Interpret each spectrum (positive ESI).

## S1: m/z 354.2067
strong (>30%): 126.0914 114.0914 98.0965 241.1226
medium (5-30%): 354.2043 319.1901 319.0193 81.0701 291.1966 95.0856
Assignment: Ion formula C22H28NO3+; adduct and structure open. Confidence 0.94. Eluted at 560 s.
Peak assignments: 81.0701 C6H9+ | 95.0856 C7H11+ | 98.0965 C6H12N+ | 114.0914 C6H12NO+ | 126.0914 C7H12NO+ | 241.1226 C16H17O2+ | 354.2043 precursor

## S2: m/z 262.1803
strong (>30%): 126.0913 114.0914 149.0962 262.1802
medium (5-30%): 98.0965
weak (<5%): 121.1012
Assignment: Ion formula C16H24NO2+; adduct and structure open. Confidence 0.98. Eluted at 587 s.
Peak assignments: 98.0965 C6H12N+ | 114.0914 C6H12NO+ | 126.0913 C7H12NO+ | 149.0962 C10H13O+ | 262.1802 precursor

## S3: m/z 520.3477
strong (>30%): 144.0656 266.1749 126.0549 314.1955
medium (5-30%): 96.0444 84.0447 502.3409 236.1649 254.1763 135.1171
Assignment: Ion C26H50NO9+, likely [M+H]+ of C26H49NO9; structure open. Confidence 0.97. Eluted at 591 s.
Peak assignments: 84.0447 C4H6NO+ | 96.0444 C5H6NO+ | 126.0549 C6H8NO2+ | 135.1171 C10H15+ | 144.0656 C6H10NO3+ | 236.1649 C14H22NO2+ | 266.1749 C15H24NO3+ | 314.1955 C16H28NO5+

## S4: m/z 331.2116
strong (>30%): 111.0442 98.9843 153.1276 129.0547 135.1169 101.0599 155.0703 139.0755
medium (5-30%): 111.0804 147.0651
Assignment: Ion C17H31O6+, likely [M+H]+ of C17H30O6; structure open. Class: Fatty Acyls. Confidence 0.96. Eluted at 592 s.
Peak assignments: 101.0599 C5H9O2+ | 111.0442 C6H7O2+ | 111.0804 C7H11O+ | 129.0547 C6H9O3+ | 135.1169 C10H15+ | 139.0755 C8H11O2+ | 147.0651 C6H11O4+ | 153.1276 C10H17O+ | 155.0703 C8H11O3+

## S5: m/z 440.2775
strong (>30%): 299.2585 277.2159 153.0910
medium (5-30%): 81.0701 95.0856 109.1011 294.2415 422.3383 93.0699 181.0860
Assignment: [M+H]+ of LPE 15:0, C20H42NO7P (rule-based lipid annotation). Branching and the place of the chain on the backbone are not determined. Eluted at 596 s.
Peak assignments: 81.0701 C6H9+ | 93.0699 C7H9+ | 95.0856 C7H11+ | 109.1011 C8H13+ | 153.0910 C9H13O2+ | 181.0860 C10H13O3+ | 277.2159 C18H29O2+ | 299.2585 C18H35O3+

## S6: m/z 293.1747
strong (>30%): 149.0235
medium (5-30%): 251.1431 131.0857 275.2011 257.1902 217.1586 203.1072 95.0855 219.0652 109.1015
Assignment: Ion C17H25O4+, likely [M+H]+ of C17H24O4; structure open. Confidence 0.92. Eluted at 597 s.
Peak assignments: 95.0855 C7H11+ | 109.1015 C8H13+ | 131.0857 C10H11+ | 149.0235 C8H5O3+ | 203.1072 C13H15O2+ | 217.1586 C15H21O+

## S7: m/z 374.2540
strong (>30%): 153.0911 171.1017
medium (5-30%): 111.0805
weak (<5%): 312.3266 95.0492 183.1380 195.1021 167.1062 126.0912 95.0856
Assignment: Ion formula C19H36NO6+; adduct and structure open. Confidence 0.98. Eluted at 598 s.
Peak assignments: 111.0805 C7H11O+ | 153.0911 C9H13O2+ | 171.1017 C9H15O3+

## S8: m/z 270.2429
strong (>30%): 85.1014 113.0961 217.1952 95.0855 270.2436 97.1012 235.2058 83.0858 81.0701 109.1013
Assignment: Ion formula C16H32NO2+; adduct and structure open. Confidence 0.99. Eluted at 599 s.
Peak assignments: 81.0701 C6H9+ | 83.0858 C6H11+ | 85.1014 C6H13+ | 95.0855 C7H11+ | 97.1012 C7H13+ | 109.1013 C8H13+ | 113.0961 C7H13O+ | 217.1952 C16H25+ | 235.2058 C16H27O+ | 270.2436 precursor

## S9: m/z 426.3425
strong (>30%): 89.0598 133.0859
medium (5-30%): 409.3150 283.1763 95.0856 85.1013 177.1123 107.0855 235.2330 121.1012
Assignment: Ion C21H48NO7+, likely [M+NH4]+ of C21H44O7; structure open. Class: Organooxygen compounds. Confidence 0.94. Eluted at 607 s.
Peak assignments: 85.1013 C6H13+ | 89.0598 C4H9O2+ | 95.0856 C7H11+ | 107.0855 C8H11+ | 121.1012 C9H13+ | 133.0859 C6H13O3+ | 177.1123 C8H17O4+ | 409.3150 C21H45O7+
Ranked candidates for C21H44O7 [M+NH4]+: 0.49 CCCCCCCCCOCCOCCOCCOCCOCCOCCO | 0.51 other

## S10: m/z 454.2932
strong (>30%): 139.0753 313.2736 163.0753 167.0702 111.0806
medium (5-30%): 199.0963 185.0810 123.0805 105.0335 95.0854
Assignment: LPE 16:0, C21H44NO7P, [M+H]+; lysophosphatidylethanolamine by its class-specific fragments. Eluted at 617 s.
Peak assignments: 95.0854 C7H11+ | 105.0335 C7H5O+ | 111.0806 C7H11O+ | 123.0805 C8H11O+ | 139.0753 C8H11O2+ | 163.0753 C10H11O2+ | 167.0702 C9H11O3+ | 185.0810 C9H13O4+ | 199.0963 C10H15O4+ | 313.2736 C19H37O3+

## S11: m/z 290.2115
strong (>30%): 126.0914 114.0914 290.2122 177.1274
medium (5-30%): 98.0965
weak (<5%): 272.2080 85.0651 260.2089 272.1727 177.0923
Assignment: Ion formula probably C18H28NO2+. Confidence 0.82. Eluted at 619 s.
Peak assignments: 98.0965 C6H12N+ | 114.0914 C6H12NO+ | 126.0914 C7H12NO+ | 177.1274 C12H17O+ | 290.2122 precursor

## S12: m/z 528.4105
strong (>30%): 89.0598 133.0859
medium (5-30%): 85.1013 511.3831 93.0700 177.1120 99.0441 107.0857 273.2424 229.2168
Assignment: Ion C26H58NO9+, likely [M+NH4]+ of C26H54O9; structure open. Confidence 0.97. Eluted at 624 s.
Peak assignments: 85.1013 C6H13+ | 89.0598 C4H9O2+ | 93.0700 C7H9+ | 99.0441 C5H7O2+ | 107.0857 C8H11+ | 133.0859 C6H13O3+ | 177.1120 C8H17O4+ | 229.2168 C14H29O2+ | 273.2424 C16H33O3+ | 511.3831 C26H55O9+
Ranked candidates for C26H54O9 [M+NH4]+: 0.46 CCCCCCCCCCOCCOCCOCCOCCOCCOCCOCCOCCO | 0.05 CC(C)CCCCCCCOCCOCCOCCOCCOCCOCCOCCOCCO | 0.49 other

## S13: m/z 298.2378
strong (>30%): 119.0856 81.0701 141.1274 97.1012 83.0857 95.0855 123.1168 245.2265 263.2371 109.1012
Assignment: Ion formula C17H32NO3+; adduct and structure open. Confidence 0.99. Eluted at 631 s.
Peak assignments: 81.0701 C6H9+ | 83.0857 C6H11+ | 95.0855 C7H11+ | 97.1012 C7H13+ | 109.1012 C8H13+ | 119.0856 C9H11+ | 123.1168 C9H15+ | 141.1274 C9H17O+

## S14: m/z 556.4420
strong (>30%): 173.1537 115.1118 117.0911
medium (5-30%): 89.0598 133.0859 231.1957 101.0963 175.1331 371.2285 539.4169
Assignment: Ion C28H62NO9+, likely [M+NH4]+ of C28H58O9; structure open. Class: Organooxygen compounds. Confidence 0.96. Eluted at 639 s.
Peak assignments: 89.0598 C4H9O2+ | 101.0963 C6H13O+ | 115.1118 C7H15O+ | 117.0911 C6H13O2+ | 133.0859 C6H13O3+ | 173.1537 C10H21O2+ | 175.1331 C9H19O3+ | 231.1957 C13H27O3+ | 371.2285 C16H35O9+ | 539.4169 C28H59O9+
Ranked candidates for C28H58O9 [M+NH4]+: 0.26 CCCCOCC(C)OCC(C)OCC(C)OCC(C)OCC(C)OCC(C)OCC(C)OCC(C)O | 0.06 CCCCOC(C)COC(C)COC(C)COC(C)COC(C)COC(C)COC(C)COC(C)CO | 0.68 other

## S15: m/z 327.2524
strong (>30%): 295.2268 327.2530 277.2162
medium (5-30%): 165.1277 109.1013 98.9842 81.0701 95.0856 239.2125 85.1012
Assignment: Ion C19H35O4+, likely [M+H]+ of C19H34O4; structure open. Confidence 0.97. Eluted at 642 s.
Peak assignments: 81.0701 C6H9+ | 85.1012 C6H13+ | 95.0856 C7H11+ | 109.1013 C8H13+ | 165.1277 C11H17O+ | 277.2162 C18H29O2+ | 295.2268 C18H31O3+ | 327.2530 precursor
Ranked candidates for C19H34O4 [M+H]+: 0.22 methyl 9,12-dioxooctadecanoate, CCCCCCC(=O)CCC(=O)CCCCCCCC(=O)OC | 0.03 methyl 8,11-dioxooctadecanoate, CCCCCCCC(=O)CCC(=O)CCCCCCC(=O)OC | 0.75 other

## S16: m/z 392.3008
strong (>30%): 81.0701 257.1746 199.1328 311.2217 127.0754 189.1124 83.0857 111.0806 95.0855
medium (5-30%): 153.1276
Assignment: Ion C20H42NO6+, likely [M+NH4]+ of C20H38O6; structure open. Confidence 0.95. Eluted at 647 s.
Peak assignments: 81.0701 C6H9+ | 83.0857 C6H11+ | 95.0855 C7H11+ | 111.0806 C7H11O+ | 127.0754 C7H11O2+ | 153.1276 C10H17O+ | 189.1124 C9H17O4+ | 199.1328 C11H19O3+ | 311.2217 C18H31O4+

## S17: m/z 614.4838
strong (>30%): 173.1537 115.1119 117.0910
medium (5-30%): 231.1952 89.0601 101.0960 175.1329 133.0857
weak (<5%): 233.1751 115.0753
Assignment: Ion C31H68NO10+, likely [M+NH4]+ of C31H64O10; structure open. Class: Organooxygen compounds. Confidence 0.96. Eluted at 651 s.
Peak assignments: 89.0601 C4H9O2+ | 101.0960 C6H13O+ | 115.0753 C6H11O2+ | 115.1119 C7H15O+ | 117.0910 C6H13O2+ | 133.0857 C6H13O3+ | 173.1537 C10H21O2+ | 175.1329 C9H19O3+ | 231.1952 C13H27O3+ | 233.1751 C12H25O4+
Ranked candidates for C31H64O10 [M+NH4]+: 0.43 CCCCOCC(C)OCC(C)OCC(C)OCC(C)OCC(C)OCC(C)OCC(C)OCC(C)OCC(C)O | 0.14 CCCCOC(C)COC(C)COC(C)COC(C)COC(C)COC(C)COC(C)COC(C)COC(C)CO | 0.43 other

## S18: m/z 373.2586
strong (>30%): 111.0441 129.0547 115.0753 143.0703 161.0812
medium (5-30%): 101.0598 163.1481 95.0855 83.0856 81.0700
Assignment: Ion C20H37O6+, likely [M+H]+ of C20H36O6; structure open. Confidence 0.99. Eluted at 651 s.
Peak assignments: 81.0700 C6H9+ | 83.0856 C6H11+ | 95.0855 C7H11+ | 101.0598 C5H9O2+ | 111.0441 C6H7O2+ | 115.0753 C6H11O2+ | 129.0547 C6H9O3+ | 143.0703 C7H11O3+ | 161.0812 C7H13O4+ | 163.1481 C12H19+

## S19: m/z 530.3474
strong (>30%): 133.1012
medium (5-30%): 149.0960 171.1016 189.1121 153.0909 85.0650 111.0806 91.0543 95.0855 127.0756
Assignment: Ion formula C31H48NO6+; adduct and structure open. Confidence 0.97. Eluted at 655 s.
Peak assignments: 85.0650 C5H9O+ | 91.0543 C7H7+ | 95.0855 C7H11+ | 111.0806 C7H11O+ | 127.0756 C7H11O2+ | 133.1012 C10H13+ | 149.0960 C10H13O+ | 153.0909 C9H13O2+ | 171.1016 C9H15O3+ | 189.1121 C9H17O4+

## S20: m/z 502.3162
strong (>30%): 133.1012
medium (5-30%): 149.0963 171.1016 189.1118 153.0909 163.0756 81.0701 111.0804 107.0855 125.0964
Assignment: Ion formula C29H44NO6+; adduct and structure open. Confidence 1.00. Eluted at 656 s.
Peak assignments: 81.0701 C6H9+ | 107.0855 C8H11+ | 111.0804 C7H11O+ | 125.0964 C8H13O+ | 133.1012 C10H13+ | 149.0963 C10H13O+ | 153.0909 C9H13O2+ | 163.0756 C10H11O2+ | 171.1016 C9H15O3+ | 189.1118 C9H17O4+

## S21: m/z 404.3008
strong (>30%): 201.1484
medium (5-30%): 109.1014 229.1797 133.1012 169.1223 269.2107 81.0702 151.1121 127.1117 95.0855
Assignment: Ion C21H42NO6+, likely [M+NH4]+ of C21H38O6; structure open. Confidence 0.94. Eluted at 661 s.
Peak assignments: 81.0702 C6H9+ | 95.0855 C7H11+ | 109.1014 C8H13+ | 127.1117 C8H15O+ | 133.1012 C10H13+ | 151.1121 C10H15O+ | 169.1223 C10H17O2+ | 201.1484 C11H21O3+ | 229.1797 C13H25O3+ | 269.2107 C16H29O3+

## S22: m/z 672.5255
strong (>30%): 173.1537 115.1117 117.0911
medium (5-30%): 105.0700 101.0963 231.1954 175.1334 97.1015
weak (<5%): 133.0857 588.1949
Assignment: Ion C34H74NO11+, likely [M+NH4]+ of C34H70O11; structure open. Confidence 0.94. Eluted at 662 s.
Peak assignments: 97.1015 C7H13+ | 101.0963 C6H13O+ | 105.0700 C8H9+ | 115.1117 C7H15O+ | 117.0911 C6H13O2+ | 133.0857 C6H13O3+ | 173.1537 C10H21O2+ | 175.1334 C9H19O3+ | 231.1954 C13H27O3+
Ranked candidates for C34H70O11 [M+NH4]+: 0.15 CCCCOC(C)COC(C)COC(C)COC(C)COC(C)COC(C)COC(C)COC(C)COC(C)COC(C)CO | 0.12 CCCCOCC(C)OCC(C)OCC(C)OCC(C)OCC(C)OCC(C)OCC(C)OCC(C)OCC(C)OCC(C)O (in silico) | 0.73 other

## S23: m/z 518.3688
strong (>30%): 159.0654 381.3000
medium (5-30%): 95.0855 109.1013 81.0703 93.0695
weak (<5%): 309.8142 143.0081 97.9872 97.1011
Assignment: Ion C27H52NO8+, likely [M+NH4]+ of C27H48O8; structure open. Confidence 0.98. Eluted at 686 s.
Peak assignments: 81.0703 C6H9+ | 93.0695 C7H9+ | 95.0855 C7H11+ | 97.1011 C7H13+ | 109.1013 C8H13+ | 159.0654 C7H11O4+ | 381.3000 C23H41O4+
Ranked candidates for C27H48O8 [M+NH4]+: 0.45 2,3-diacetyloxypropyl 12-acetyloxyoctadecanoate, CCCCCCC(CCCCCCCCCCC(=O)OCC(COC(C)=O)OC(C)=O)OC(C)=O | 0.07 1,3-diacetyloxypropan-2-yl 12-acetyloxyoctadecanoate, CCCCCCC(CCCCCCCCCCC(=O)OC(COC(C)=O)COC(C)=O)OC(C)=O | 0.06 CCCCCCCC(CCCCCCCCCC(=O)OCC(COC(C)=O)OC(C)=O)OC(C)=O | 0.04 2,3-diacetyloxypropyl 9-acetyloxyoctadecanoate, CCCCCCCCCC(CCCCCCCC(=O)OCC(COC(C)=O)OC(C)=O)OC(C)=O | 0.03 1,3-diacetyloxypropan-2-yl 10-acetyloxyoctadecanoate, CCCCCCCCC(CCCCCCCCC(=O)OC(COC(C)=O)COC(C)=O)OC(C)=O | 0.35 other

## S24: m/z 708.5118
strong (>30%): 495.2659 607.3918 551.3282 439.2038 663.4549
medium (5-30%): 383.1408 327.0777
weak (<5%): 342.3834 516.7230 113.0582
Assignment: No annotation. Eluted at 689 s.

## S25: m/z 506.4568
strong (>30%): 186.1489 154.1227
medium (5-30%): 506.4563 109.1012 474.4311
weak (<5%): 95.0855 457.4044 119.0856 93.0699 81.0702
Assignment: Ion formula C32H60NO3+; adduct and structure open. Confidence 0.99. Eluted at 708 s.
Peak assignments: 95.0855 C7H11+ | 109.1012 C8H13+ | 154.1227 C9H16NO+ | 186.1489 C10H20NO2+ | 474.4311 C31H56NO2+ | 506.4563 precursor

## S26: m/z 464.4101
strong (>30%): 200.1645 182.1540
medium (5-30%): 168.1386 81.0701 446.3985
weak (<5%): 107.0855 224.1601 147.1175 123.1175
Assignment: Ion formula C29H54NO3+; adduct and structure open. Confidence 0.91. Eluted at 712 s.
Peak assignments: 81.0701 C6H9+ | 107.0855 C8H11+ | 147.1175 C11H15+ | 168.1386 C10H18NO+ | 182.1540 C11H20NO+ | 200.1645 C11H22NO2+ | 446.3985 C29H52NO2+

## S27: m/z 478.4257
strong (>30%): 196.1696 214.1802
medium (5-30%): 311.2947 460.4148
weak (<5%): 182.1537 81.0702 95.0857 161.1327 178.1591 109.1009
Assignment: Ion formula C30H56NO3+; adduct and structure open. Confidence 0.96. Eluted at 724 s.
Peak assignments: 182.1537 C11H20NO+ | 196.1696 C12H22NO+ | 214.1802 C12H24NO2+ | 311.2947 C20H39O2+ | 460.4148 C30H54NO2+

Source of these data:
Source given for the study: environmental samples
MS platform: Q Exactive
Study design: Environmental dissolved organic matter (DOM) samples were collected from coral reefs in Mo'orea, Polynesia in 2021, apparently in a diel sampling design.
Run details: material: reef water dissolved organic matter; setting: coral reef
Project: Moorea2021 Diel PearlJam Recharge
